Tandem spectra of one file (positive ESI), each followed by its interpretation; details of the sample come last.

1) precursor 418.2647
DOMINANT at m/z 401.239 [C17H37O10+ (loss of NH3)].
MAJOR at m/z 133.082.
MINOR at m/z 89.055; 101.054; 145.082; 177.109; 189.109; 195.121 [C8H19O5+]; 251.152; 402.240; 418.264 [C17H40NO10+ (precursor)].
TRACE at m/z 134.087; 151.096; 178.113.
Call: The ion is C17H40NO10+. Another ion of the same compound would help confirm this. (p = 0.95). Retention 2.3 min.

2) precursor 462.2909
DOMINANT at m/z 445.265 [C19H41O11+ (loss of NH3)].
MAJOR at m/z 133.083; 446.267; 462.292 [C19H44NO11+ (precursor)].
MINOR at m/z 89.054; 145.082; 177.110 [C8H17O4+]; 189.111 [C9H17O4+]; 195.120 [C8H19O5+]; 279.122.
TRACE at m/z 221.136; 239.147; 339.203; 447.271.
Call: Ion C19H44NO11+, likely [M+NH4]+ of C19H40O11; structure open. Class: Glycerolipids. (p = 0.95). Retention 2.4 min.
Ranked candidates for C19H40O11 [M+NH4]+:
- OCCOCCOCCOCCOCCOCC(O)COCCOCCOCCO (in silico), p=6%
- OCCOCCOCCOCCOCC(O)COCCOCCOCCOCCO (in silico), p=4%
- other, p=90%

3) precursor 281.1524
DOMINANT at m/z 211.073 [C14H11O2+ (loss of C5H10)]; 281.154 [C19H21O2+ (precursor)].
MAJOR at m/z 197.059 [C13H9O2+ (loss of C6H12)]; 225.091 [C15H13O2+ (loss of C4H8)]; 239.105 [C16H15O2+ (loss of C3H6)].
MINOR at m/z 183.078 [C13H11O+ (loss of C6H10O)]; 199.073 [C13H11O2+ (loss of C6H10)]; 207.084; 212.078; 213.091 [C14H13O2+ (loss of C5H8)]; 263.139.
TRACE at m/z 179.083 [C14H11+]; 181.061; 187.109 [C13H15O+ (loss of C6H6O)].
Call: Best ion formula, uncertain: C19H21O2+. (p = 0.79). Retention 3.6 min.

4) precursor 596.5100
DOMINANT at m/z 535.457 [C30H63O7+ (loss of C2H7NO)]; 579.483 [C32H67O8+ (loss of NH3)]; 596.511 [C32H70NO8+ (precursor)].
MAJOR at m/z 89.054; 133.083; 177.109; 327.199 [C14H31O8+]; 423.362; 515.395; 580.490.
MINOR at m/z 221.135 [C10H21O5+]; 283.173 [C12H27O7+]; 341.340; 536.462.
Call: The ion is C32H70NO8+. Another ion of the same compound would help confirm this. (p = 0.94). Retention 6.1 min.

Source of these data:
Source: Homo sapiens
Instrument: maXis
This injection: material: skin; clinical group: healthy
Data set: DrugMetabolism
MassIVE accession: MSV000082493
